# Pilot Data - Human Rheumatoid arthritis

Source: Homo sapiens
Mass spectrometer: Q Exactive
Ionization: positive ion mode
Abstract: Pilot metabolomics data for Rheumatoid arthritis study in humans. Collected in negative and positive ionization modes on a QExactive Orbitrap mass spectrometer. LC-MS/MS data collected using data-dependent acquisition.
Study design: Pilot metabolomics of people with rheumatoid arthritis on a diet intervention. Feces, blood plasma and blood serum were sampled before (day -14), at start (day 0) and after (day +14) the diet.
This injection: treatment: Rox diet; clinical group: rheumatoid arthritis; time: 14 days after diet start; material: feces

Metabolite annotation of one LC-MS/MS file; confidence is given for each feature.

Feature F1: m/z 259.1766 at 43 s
- +++ above 40% of base peak: 259.1767 [C11H23N4O3+ precursor]
- ++ 10-40%: 70.0654 [C4H8N+ (loss of C7H15N3O3)] 115.0864 [C5H11N2O+ (loss of C6H12N2O2)] 116.0706 [C5H10NO2+ (loss of C6H13N3O)] 158.0925 [C6H12N3O2+ (piece *C(CCCNC(=N)N)C(=O)O)] 175.1192 [C6H15N4O2+ (piece *NC(CCCNC(=N)N)C(=O)O)] 200.1279 [C10H18NO3+ (piece *CCCC(NC(=O)CCCC)C(=O)O)] 242.1499 [C11H20N3O3+ (loss of NH3)]
- + below 10%: 60.0561 72.0810 [C4H10N+ (loss of C7H13N3O3)] 112.0870 [C5H10N3+ (loss of C6H13NO3)] 113.0709 [C5H9N2O+ (loss of C6H14N2O2)] 114.1023 [C5H12N3+ (loss of C6H11NO3)] 199.1441 [C10H19N2O2+ (loss of CH4N2O)]
Assignment: Putatively Arg-C5:0 (C11H22N4O3, [M+H]+): CCCCC(=O)NC(CCCNC(=N)N)C(=O)O

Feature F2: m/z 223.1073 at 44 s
- +++ above 40% of base peak: 120.0809 [C8H10N+ (loss of C3H5NO3)] 166.0862 [C9H12NO2+ (loss of C2H3NO)]
- ++ 10-40%: 177.1027 [C10H13N2O+ (loss of CH2O2)]
- + below 10%: 72.0811 [C4H10N+ (loss of C7H5NO3)] 84.0810 [C5H10N+ (loss of C6H5NO3)] 86.0965 [C5H12N+ (loss of C6H3NO3)] 162.9885 223.1078 [C11H15N2O3+ precursor]
Assignment: Glycyl-phenylalanine, NCC(=O)NC(Cc1ccccc1)C(=O)O or a close isomer (C11H14N2O3, [M+H]+). Class: Carboxylic acids and derivatives.
Possible structures for C11H14N2O3 [M+H]+ (probability): Glycyl-phenylalanine, NCC(=O)NC(Cc1ccccc1)C(=O)O 93% | none of these 7%

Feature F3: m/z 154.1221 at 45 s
- +++ above 40% of base peak: 137.0959 [C9H13O+ (loss of NH3)] 154.1224 [C9H16NO+ precursor]
- ++ 10-40%: 55.0183 [C3H3O+ (loss of C6H13N)] 119.0854 [C9H11+ (loss of H2O + NH3)]
- + below 10%: 67.0545 [C5H7+ (loss of C4H9NO)] 91.0541 [C7H7+ (loss of C2H9NO)] 93.0698 [C7H9+ (loss of C2H7NO)] 95.0854 [C7H11+ (loss of C2H5NO)] 109.1011 [C8H13+ (loss of CH3NO)] 110.0963 [C7H12N+ (loss of C2H4O)] 126.1275 [C8H16N+ (loss of CO)] 136.1119 [C9H14N+ (loss of H2O)]
Assignment: Composition C9H16NO+; not identified further.

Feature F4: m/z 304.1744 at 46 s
- +++ above 40% of base peak: 286.1649 [C14H24NO5+ (loss of H2O)] 304.1756 [C14H26NO6+ precursor]
- ++ 10-40%: 97.0284 [C5H5O2+] 154.1226 [C9H16NO+ (loss of C5H10O5)] 166.1226 [C10H16NO+ (loss of C4H10O5)] 184.1333 [C10H18NO2+ (loss of C4H8O4)] 208.1333 [C12H18NO2+ (loss of C2H8O4)] 220.1333 [C13H18NO2+ (loss of CH8O4)] 232.1334 [C14H18NO2+ (loss of H8O4)] 250.1438 [C14H20NO3+ (loss of 3 H2O)] 268.1543 [C14H22NO4+ (loss of 2 H2O)]
- + below 10%: 95.0855 [C7H11+] 180.1384 [C11H18NO+ (loss of C3H8O5)] 196.1332 [C11H18NO2+ (loss of C3H8O4)]
Assignment: C14H26NO6+; most likely C14H25NO6 as [M+H]+. No structure assigned.
Possible structures for C14H25NO6 [M+H]+ (probability): O=C(O)CC1(CNCC2(O)OCC(O)C2O)CCCCC1 (in silico) 14% | CC(C)CC1CC(=O)N(CC2(O)OCC(O)C(O)C2O)C1 3% | none of these 83%

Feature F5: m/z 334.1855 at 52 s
- +++ above 40% of base peak: 316.1755 [C15H26NO6+ (loss of H2O)] 334.1860 [C15H28NO7+ precursor]
- ++ 10-40%: 154.1226 [C9H16NO+ (loss of C6H12O6)] 166.1226 [C10H16NO+ (loss of C5H12O6)] 262.1437 [C15H20NO3+ (loss of H8O4)] 298.1649 [C15H24NO5+ (loss of 2 H2O)]
- + below 10%: 95.0854 97.0284 109.0285 137.0961 196.1332 [C11H18NO2+ (loss of C4H10O5)] 232.1331 250.1438 [C14H20NO3+ (loss of CH8O4)] 280.1543 [C15H22NO4+ (loss of 3 H2O)]
Assignment: C15H28NO7+; most likely C15H27NO7 as [M+H]+. No structure assigned.

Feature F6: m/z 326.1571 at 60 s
- +++ above 40% of base peak: 194.1152 [C9H17NNaO2+ (loss of C5H8O4)] 236.1256 [C11H19NNaO3+ (loss of C3H6O3)] 290.1367 308.1465 [C14H23NNaO5+ (loss of H2O)] 326.1573 [C14H25NNaO6+ precursor]
- ++ 10-40%: 113.0208 [C3H6NaO3+] 176.1048 [C9H15NNaO+ (loss of C5H10O5)]
- + below 10%: 152.0943 169.8915 187.9401 206.1155 [C10H17NNaO2+ (loss of C4H8O4)] 218.1148 [C11H17NNaO2+ (loss of C3H8O4)] 236.1479 248.1260 [C12H19NNaO3+ (loss of C2H6O3)]
Assignment: C14H25NNaO6+; most likely C14H25NO6 as [M+Na]+. No structure assigned.
Possible structures for C14H25NO6 [M+Na]+ (probability): CC(C)CC1CC(=O)N(CC2(O)OCC(O)C(O)C2O)C1 29% | none of these 71%

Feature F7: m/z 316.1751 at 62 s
- +++ above 40% of base peak: 166.1228 [C10H16NO+ (loss of C5H10O5)] 316.1758 [C15H26NO6+ precursor]
- ++ 10-40%: 154.1226 [C9H16NO+ (loss of C6H10O5)] 262.1443 [C15H20NO3+ (loss of 3 H2O)] 298.1655 [C15H24NO5+ (loss of H2O)]
- + below 10%: 70.0654 [C4H8N+] 86.0966 [C5H12N+] 97.0286 [C5H5O2+] 137.0961 [C9H13O+ (loss of C6H13NO5)] 173.1293 196.1332 [C11H18NO2+ (loss of C4H8O4)] 232.1323 [C14H18NO2+ (loss of CH8O4)] 250.1441 [C14H20NO3+ (loss of CH6O3)] 280.1551 [C15H22NO4+ (loss of 2 H2O)]
Assignment: C15H26NO6+; most likely C15H25NO6 as [M+H]+. No structure assigned.
Possible structures for C15H25NO6 [M+H]+ (probability): O=C(CN1CC2(CCCCC2)CC1=O)C(O)C(O)C(O)CO (in silico) 15% | none of these 85%

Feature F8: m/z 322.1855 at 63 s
- +++ above 40% of base peak: 166.1228 [C10H16NO+ (loss of C4H12O6)] 184.1333 [C10H18NO2+ (loss of C4H10O5)] 304.1755 [C14H26NO6+ (loss of H2O)] 322.1863 [C14H28NO7+ precursor]
- ++ 10-40%: 154.1225 [C9H16NO+ (loss of C5H12O6)] 250.1442 [C14H20NO3+ (loss of H8O4)] 268.1553 [C14H22NO4+ (loss of 3 H2O)] 286.1653 [C14H24NO5+ (loss of 2 H2O)]
- + below 10%: 101.0390 [C8H5+] 116.0395 138.1280 [C9H16N+ (loss of C5H12O7)] 172.1330 [C9H18NO2+ (loss of C5H10O5)] 196.1326 [C11H18NO2+ (loss of C3H10O5)] 293.1756
Assignment: C14H28NO7+; most likely C14H27NO7 as [M+H]+. No structure assigned.

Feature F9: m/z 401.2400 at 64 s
- +++ above 40% of base peak: 70.0654 [C4H8N+] 187.1078 [C8H15N2O3+]
- ++ 10-40%: 187.1436 [C9H19N2O2+]
- + below 10%: 74.0601 86.0967 [C5H12N+] 101.0712 129.0945 164.2128 215.1404 376.2791
Assignment: C18H33N4O6+; most likely C18H32N4O6 as [M+H]+. No structure assigned. Class: Polypeptides.
Possible structures for C18H32N4O6 [M+H]+ (probability): CCC(C)C(NC(=O)C(N)C(C)O)C(=O)N1CCCC1C(=O)NC(C)C(=O)O (in silico) 8% | CC(C)CC(NC(=O)C(N)C(C)O)C(=O)N1CCCC1C(=O)NC(C)C(=O)O (in silico) 6% | none of these 86%

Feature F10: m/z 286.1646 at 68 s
- +++ above 40% of base peak: 286.1650 [C14H24NO5+ precursor]
- ++ 10-40%: 97.0284 [C5H5O2+ (loss of C9H19NO3)] 154.1227 [C9H16NO+ (loss of C5H8O4)] 166.1227 [C10H16NO+ (loss of C4H8O4)] 250.1439 [C14H20NO3+ (loss of 2 H2O)] 268.1545 [C14H22NO4+ (loss of H2O)]
- + below 10%: 95.0855 [C7H11+ (loss of C7H13NO5)] 119.0852 [C9H11+ (loss of C5H13NO5)] 132.0656 [C5H10NO3+ (loss of C9H14O2)] 137.0962 [C9H13O+ (loss of C5H11NO4)] 138.1276 [C9H16N+ (loss of C5H8O5)] 164.1074 [C10H14NO+ (loss of C4H10O4)] 196.1332 [C11H18NO2+ (loss of C3H6O3)] 232.1335 [C14H18NO2+ (loss of 3 H2O)]
Assignment: C14H24NO5+; most likely C14H23NO5 as [M+H]+. No structure assigned.

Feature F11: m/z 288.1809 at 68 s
- +++ above 40% of base peak: 270.1702 [C14H24NO4+ (loss of H2O)] 288.1807 [C14H26NO5+ precursor]
- ++ 10-40%: 154.1227 [C9H16NO+ (loss of C5H10O4)] 172.1332 [C9H18NO2+ (loss of C5H8O3)] 208.1334 [C12H18NO2+ (loss of C2H8O3)] 244.1544 [C12H22NO4+ (loss of C2H4O)]
- + below 10%: 69.0339 [C4H5O+] 95.0859 [C7H11+ (loss of C7H15NO5)] 99.0441 [C5H7O2+ (loss of C9H19NO3)] 162.0549 166.1234 [C10H16NO+ (loss of C4H10O4)] 226.1440 [C12H20NO3+ (loss of C2H6O2)] 242.0117 252.1564
Assignment: C14H26NO5+; most likely C14H25NO5 as [M+H]+. No structure assigned.

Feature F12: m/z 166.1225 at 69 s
- +++ above 40% of base peak: 120.0808 [C8H10N+ (loss of C2H6O)] 166.1222 [C10H16NO+ precursor]
- ++ 10-40%: 138.1279 [C9H16N+ (loss of CO)] 142.9673
- + below 10%: 57.0151
Assignment: Composition C10H16NO+; not identified further.

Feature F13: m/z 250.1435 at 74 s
- +++ above 40% of base peak: 250.1441 [C14H20NO3+ precursor]
- ++ 10-40%: 97.0284 [C5H5O2+ (loss of C9H15NO)] 154.1228 [C9H16NO+ (loss of C5H4O2)] 166.1228 [C10H16NO+ (loss of C4H4O2)] 232.1337 [C14H18NO2+ (loss of H2O)]
- + below 10%: 79.9739 83.1183 201.8539 216.2355
Assignment: Composition C14H20NO3+; not identified further.

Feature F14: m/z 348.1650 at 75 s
- +++ above 40% of base peak: 166.1227 [C10H16NO+ (loss of C5H10O7)] 348.1655 [C15H26NO8+ precursor]
- ++ 10-40%: 97.0284 [C5H5O2+] 154.1228 [C9H16NO+ (loss of C6H10O7)] 294.1337 [C15H20NO5+ (loss of 3 H2O)] 312.1443 [C15H22NO6+ (loss of 2 H2O)] 330.1550 [C15H24NO7+ (loss of H2O)]
- + below 10%: 95.0856 [C7H11+] 138.1280 [C9H16N+] 158.0453 196.1331 [C11H18NO2+ (loss of C4H8O6)] 216.0974 248.1284 250.1439 [C14H20NO3+ (loss of CH6O5)]
Assignment: Composition C15H26NO8+; not identified further.

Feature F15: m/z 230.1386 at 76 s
- +++ above 40% of base peak: 166.1227 [C10H16NO+ (loss of CH2O2 + H2O)] 230.1390 [C11H20NO4+ precursor]
- ++ 10-40%: 212.1281 [C11H18NO3+ (loss of H2O)]
- + below 10%: 70.0656 95.0857 [C7H11+ (loss of C4H9NO4)] 138.1277 [C9H16N+ (loss of C2H4O4)] 194.1183 [C11H16NO2+ (loss of 2 H2O)]
Assignment: C11H20NO4+; most likely C11H19NO4 as [M+H]+. No structure assigned. Class: Carboxylic acids and derivatives.
Possible structures for C11H19NO4 [M+H]+ (probability): O=C(O)CNCC1(CC(=O)O)CCCCC1 (in silico) 13% | CCCCCCC(=CC(=O)O)NCC(=O)O (in silico) 3% | none of these 84%

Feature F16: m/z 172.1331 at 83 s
- +++ above 40% of base peak: 154.1226 [C9H16NO+ (loss of H2O)] 172.1331 [C9H18NO2+ precursor]
- ++ 10-40%: 137.0960 [C9H13O+ (loss of H2O + NH3)]
- + below 10%: 55.0183 [C3H3O+ (loss of C6H15NO)] 95.0855 [C7H11+ (loss of C2H7NO2)] 109.1011 [C8H13+ (loss of CH5NO2)] 119.0855 [C9H11+ (loss of 2 H2O + NH3)] 155.1066 [C9H15O2+ (loss of NH3)]
Assignment: C9H17NO2, seen as [M+H]+. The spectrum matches gabapentin, C1CCCCC1(CN)CC(=O)O (MSI level 2). Belongs to Organic acids and derivatives > Carboxylic acids and derivatives.

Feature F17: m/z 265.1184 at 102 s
- +++ above 40% of base peak: 130.0498 [C5H8NO3+ (piece *C(CCC(N)=O)C(=O)O)]
- ++ 10-40%: 72.0810 84.0444 [C4H6NO+ (loss of C9H11NO3)] 91.0543 [C7H7+ benzyl/tropylium] 120.0804 129.0658 [C5H9N2O2+ (loss of C8H8O2)] 136.0759 [C8H10NO+ (piece *NC(=O)Cc1ccccc1)] 147.0767 [C5H11N2O3+ (piece *NC(CCC(N)=O)C(=O)O)]
- + below 10%: 60.0025 83.0606 [C4H7N2+ (loss of C9H10O4)] 86.0966 105.1438
Assignment: [M+H]+ of Phenylacetylglutamine (C13H16N2O4); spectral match. NC(=O)CCC(NC(=O)Cc1ccccc1)C(=O)O. Class: Carboxylic acids and derivatives.

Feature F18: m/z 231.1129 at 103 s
- +++ above 40% of base peak: 158.0965 [C11H12N+ (loss of C2H3NO2)] 188.0705 [C11H10NO2+ (loss of C2H5N)]
- ++ 10-40%: 84.9598 86.0965 130.0650 [C9H8N+ indolylmethyl (quinolinium)] 144.0805 [C10H10N+ (loss of C3H5NO2)] 146.0599 [C9H8NO+ (loss of C4H7NO)] 168.0807 [C12H10N+ (loss of CH5NO2)] 214.0861 [C13H12NO2+ (loss of NH3)] 231.1127 [C13H15N2O2+ precursor]
- + below 10%: 72.0810 74.0238 [C2H4NO2+ (loss of C11H11N)] 154.0654 [C11H8N+ (loss of C2H7NO2)] 192.9108
Assignment: Level 2: Tetrahydroharman-3-carboxylic acid | C13H14N2O2 | [M+H]+ | CC1NC(C(=O)O)Cc2c1[nH]c1ccccc21. Belongs to Harmala alkaloids.

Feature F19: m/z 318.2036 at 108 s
- +++ above 40% of base peak: 159.1129 [C7H15N2O2+ (loss of C7H13NO3)]
- ++ 10-40%: 72.0811 [C4H10N+] 86.0966 [C5H12N+] 173.1283 [C8H17N2O2+ (loss of C6H11NO3)] 187.1080 [C8H15N2O3+ (loss of C6H13NO2)]
- + below 10%: 60.0449 [C2H6NO+] 80.9818 [HO5+] 87.0552 [C3H7N2O+] 101.9591 114.0910 [C6H12NO+] 132.1021 [C6H14NO2+ (loss of C8H14N2O3)] 136.0753 [C8H10NO+ (loss of C6H18N2O4)] 300.1800
Assignment: C14H28N3O5+; most likely C14H27N3O5 as [M+H]+. No structure assigned. Class: Carboxylic acids and derivatives.
Possible structures for C14H27N3O5 [M+H]+ (probability): Ser-Val-Leu, CC(C)CC(NC(=O)C(NC(=O)C(N)CO)C(C)C)C(=O)O 15% | Ser-Val-Ile, CCC(C)C(NC(=O)C(NC(=O)C(N)CO)C(C)C)C(=O)O 12% | none of these 73%

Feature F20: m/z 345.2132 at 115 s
- +++ above 40% of base peak: 72.0810 [C4H10N+] 86.0965 [C5H12N+] 186.1235 [C8H16N3O2+ (loss of C7H13NO3)] 200.1388 [C9H18N3O2+ (loss of C6H11NO3)]
- ++ 10-40%: 127.0867 [C6H11N2O+] 129.1021 [C6H13N2O+] 132.1022 [C6H14NO2+] 141.1023 [C7H13N2O+] 155.1173 [C8H15N2O+ (loss of C7H14N2O4)] 169.0969 [C8H13N2O2+ (loss of C7H16N2O3)] 183.1126 [C9H15N2O2+ (loss of C6H14N2O3)] 214.1186 [C9H16N3O3+ (loss of C6H13NO2)] 228.1336 [C10H18N3O3+ (loss of C5H11NO2)] 327.1183
Assignment: C15H29N4O5+; most likely C15H28N4O5 as [M+H]+. No structure assigned.

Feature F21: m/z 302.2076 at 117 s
- +++ above 40% of base peak: 72.0810 [C4H10N+] 86.0966 [C5H12N+] 143.1178 [C7H15N2O+ (loss of C7H13NO3)]
- ++ 10-40%: 132.1022 [C6H14NO2+ (loss of C8H14N2O2)] 171.1129 [C8H15N2O2+ (loss of C6H13NO2)]
- + below 10%: 58.0805 60.9670 70.0654 [C4H8N+] 84.0810 [C5H10N+] 129.1017 [C6H13N2O+ (loss of C8H15NO3)] 150.0113 157.1339 [C8H17N2O+ (loss of C6H11NO3)] 284.1848
Assignment: C14H28N3O4+; most likely C14H27N3O4 as [M+H]+. No structure assigned.
Possible structures for C14H27N3O4 [M+H]+ (probability): Ala-Val-Ile, CCC(C)C(NC(=O)C(NC(=O)C(C)N)C(C)C)C(=O)O 18% | Ala-Val-Leu, CC(C)CC(NC(=O)C(NC(=O)C(C)N)C(C)C)C(=O)O 12% | none of these 70%

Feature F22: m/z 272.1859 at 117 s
- +++ above 40% of base peak: 196.1331 [C11H18NO2+ (loss of C3H8O2)] 214.1436 [C11H20NO3+ (loss of C3H6O)] 272.1865 [C14H26NO4+ precursor]
- ++ 10-40%: 86.0964 [C5H12N+ (loss of C9H14O4)] 154.1227 [C9H16NO+ (loss of C5H10O3)]
- + below 10%: 59.0699 60.0488 72.0811 [C4H10N+] 84.0813 [C5H10N+ (loss of C9H16O4)] 119.0849 [C9H11+ (loss of C5H15NO4)] 210.1385 210.9214 254.1760 [C14H24NO3+ (loss of H2O)] 266.9100
Assignment: C14H26NO4+; most likely C14H25NO4 as [M+H]+. No structure assigned.

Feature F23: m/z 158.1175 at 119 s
- +++ above 40% of base peak: 97.0648 [C6H9O+ (loss of C2H7NO)] 158.1176 [C8H16NO2+ precursor]
- ++ 10-40%: 69.0702 [C5H9+ (loss of C3H7NO2)] 97.1012 [C7H13+ (loss of CH3NO2)]
- + below 10%: 55.0547 [C4H7+ (loss of C4H9NO2)] 55.9348 84.0809 [C5H10N+ (loss of C3H6O2)] 97.0075 106.9918 125.0025 128.9505 140.1068 [C8H14NO+ (loss of H2O)] 143.0727 146.9612
Assignment: Composition C8H16NO2+; not identified further.

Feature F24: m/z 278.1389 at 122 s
- +++ above 40% of base peak: 124.0393 [C6H6NO2+ (loss of C9H14O2)] 278.1388 [C15H20NO4+ precursor]
- ++ 10-40%: 93.0698 [C7H9+ (loss of C8H11NO4)] 95.0855 [C7H11+ (loss of C8H9NO4)] 119.0854 [C9H11+ (loss of C6H9NO4)] 137.0962 [C9H13O+ (loss of C6H7NO3)]
- + below 10%: 67.0545 [C5H7+] 70.0655 84.0807 86.0966 91.0542 [C7H7+ (loss of C8H13NO4)] 96.8537 109.1011 [C8H13+ (loss of C7H7NO4)] 155.1070 [C9H15O2+ (loss of C6H5NO2)]
Assignment: Composition C15H20NO4+; not identified further.

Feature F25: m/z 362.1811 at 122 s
- +++ above 40% of base peak: 166.1227 [C10H16NO+ (loss of C6H12O7)] 344.1705 [C16H26NO7+ (loss of H2O)] 362.1810 [C16H28NO8+ precursor]
- ++ 10-40%: 111.0440 [C6H7O2+] 154.1226 [C9H16NO+] 232.1332 [C14H18NO2+ (loss of C2H10O6)] 308.1492 [C16H22NO5+ (loss of 3 H2O)] 326.1598 [C16H24NO6+ (loss of 2 H2O)]
- + below 10%: 95.0856 138.1277 [C9H16N+] 196.1333 [C11H18NO2+ (loss of C5H10O6)] 250.1439 [C14H20NO3+ (loss of C2H8O5)] 264.1601 276.1223
Assignment: Best ion formula, uncertain: C16H28NO8+.

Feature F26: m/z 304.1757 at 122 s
- +++ above 40% of base peak: 286.1651 [C14H24NO5+ (loss of H2O)] 304.1756 [C14H26NO6+ precursor]
- ++ 10-40%: 72.0811 [C4H10N+] 86.0965 [C5H12N+] 97.0283 [C5H5O2+] 154.1225 [C9H16NO+ (loss of C5H10O5)] 166.1224 [C10H16NO+ (loss of C4H10O5)] 250.1441 [C14H20NO3+ (loss of 3 H2O)] 268.1539 [C14H22NO4+ (loss of 2 H2O)]
- + below 10%: 70.0653 [C4H8N+] 84.0809 [C5H10N+] 208.1335 [C12H18NO2+ (loss of C2H8O4)] 220.1339 [C13H18NO2+ (loss of CH8O4)] 232.1334 [C14H18NO2+ (loss of H8O4)]
Assignment: C14H26NO6+; most likely C14H25NO6 as [M+H]+. No structure assigned.
Possible structures for C14H25NO6 [M+H]+ (probability): O=C(O)CC1(CNCC2(O)OCC(O)C2O)CCCCC1 (in silico) 14% | CC(C)CC1CC(=O)N(CC2(O)OCC(O)C(O)C2O)C1 3% | none of these 83%

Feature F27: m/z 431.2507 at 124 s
- +++ above 40% of base peak: 72.0810 [C4H10N+] 86.0965 [C5H12N+]
- ++ 10-40%: 70.0655 [C4H8N+] 84.0808 [C5H10N+] 129.1022 [C6H13N2O+] 201.1229 [C9H17N2O3+] 203.1388 [C9H19N2O3+] 215.1388 [C10H19N2O3+] 229.1186 [C10H17N2O4+] 243.1346 [C11H19N2O4+ (loss of C8H16N2O3)]
- + below 10%: 104.9899 120.0799 [C8H10N+] 143.1178 [C7H15N2O+] 259.2868
Assignment: C19H35N4O7+; most likely C19H34N4O7 as [M+H]+. No structure assigned.

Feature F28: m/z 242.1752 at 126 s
- +++ above 40% of base peak: 224.1645 [C13H22NO2+ (loss of H2O)] 242.1750 [C13H24NO3+ precursor]
- ++ 10-40%: 154.1226 [C9H16NO+ (loss of C4H8O2)] 206.1539 [C13H20NO+ (loss of 2 H2O)]
- + below 10%: 84.0809 86.0964 [C5H12N+ (loss of C8H12O3)] 88.0757 [C4H10NO+ (loss of C9H14O2)] 95.0856 [C7H11+ (loss of C6H13NO3)] 109.1009 119.0854 [C9H11+ (loss of C4H13NO3)] 129.1021 137.0960 166.1223 184.1332
Assignment: C13H24NO3+; most likely C13H23NO3 as [M+H]+. No structure assigned.

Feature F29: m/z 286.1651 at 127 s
- +++ above 40% of base peak: 180.1383 [C11H18NO+ (loss of C3H6O4)] 182.1177 [C10H16NO2+ (loss of C4H8O3)] 210.1122 [C11H16NO3+ (loss of C3H8O2)] 228.1231 [C11H18NO4+ (loss of C3H6O)] 286.1647 [C14H24NO5+ precursor]
- ++ 10-40%: 72.0810 [C4H10N+] 84.0809 [C5H10N+] 86.0964 [C5H12N+] 154.1230 [C9H16NO+ (loss of C5H8O4)] 222.1493 [C13H20NO2+ (loss of CH2O2 + H2O)] 268.1541 [C14H22NO4+ (loss of H2O)]
- + below 10%: 70.0653 [C4H8N+] 228.1580 240.1604 [C13H22NO3+ (loss of CH2O2)]
Assignment: Composition C14H24NO5+; not identified further.

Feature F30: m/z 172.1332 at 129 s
- +++ above 40% of base peak: 154.1226 [C9H16NO+ (loss of H2O)] 172.1331 [C9H18NO2+ precursor]
- ++ 10-40%: 137.0960 [C9H13O+ (loss of H2O + NH3)]
- + below 10%: 55.0183 [C3H3O+ (loss of C6H15NO)] 95.0855 [C7H11+ (loss of C2H7NO2)] 109.1011 [C8H13+ (loss of CH5NO2)] 119.0854 [C9H11+ (loss of 2 H2O + NH3)] 148.9770 155.1065 [C9H15O2+ (loss of NH3)]
Assignment: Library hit: gabapentin; C9H17NO2; [M+H]+; NCC1(CC(=O)O)CCCCC1. Class: Organic acids and derivatives > Carboxylic acids and derivatives.

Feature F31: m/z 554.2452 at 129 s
- +++ above 40% of base peak: 86.0965 [C5H12N+] 260.0878 [C9H14N3O6+]
- ++ 10-40%: 60.0448 [C2H6NO+] 145.0606 [C5H9N2O3+] 188.1031 [C7H14N3O3+] 201.1233 [C9H17N2O3+] 345.1751 [C13H29O10+] 373.1717 [C15H25N4O7+ (loss of C9H11NO3)]
- + below 10%: 117.0658 [C4H9N2O2+] 129.1017 [C6H13N2O+] 136.0758 [C8H10NO+] 182.0817 [C9H12NO3+] 295.1668 480.9973
Assignment: C24H36N5O10+; most likely C24H35N5O10 as [M+H]+. No structure assigned. Class: Polypeptides.

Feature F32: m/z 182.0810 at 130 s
- +++ above 40% of base peak: 136.0759 [C8H10NO+ (loss of CH2O2)] 182.0812 [C9H12NO3+ precursor]
- ++ 10-40%: 122.0599 [C7H8NO+ (loss of C2H4O2)] 123.0437 [C7H7O2+ (loss of C2H5NO)] 140.0704 [C7H10NO2+ (loss of C2H2O)] 164.0708 [C9H10NO2+ (loss of H2O)] 165.0546 [C9H9O3+ (loss of NH3)] 176.9809
- + below 10%: 112.0756 [C6H10NO+ (loss of C3H2O2)] 119.0493 [C8H7O+ (loss of CH5NO2)] 123.0677 [C7H9NO+•] 136.1019 138.0910 [C8H12NO+ (loss of CO2)] 147.0439 [C9H7O2+ (loss of H2O + NH3)]
Assignment: C9H12NO3+; most likely C9H11NO3 as [M+H]+. No structure assigned.

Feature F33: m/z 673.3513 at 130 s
- +++ above 40% of base peak: 87.0553 [C3H7N2O+] 287.0984 [C10H15N4O6+] 386.1667
- ++ 10-40%: 72.0811 [C4H10N+] 171.1493 [C9H19N2O+] 172.0719 [C6H10N3O3+] 173.0556 [C6H9N2O4+] 199.1444 [C10H19N2O2+] 269.0887 323.1352 341.1443 358.1713 440.2139 485.2355 [C20H33N6O8+ (loss of C8H16N2O3)]
Assignment: C28H49N8O11+; most likely C28H48N8O11 as [M+H]+. No structure assigned. Class: Carboxylic acids and derivatives.
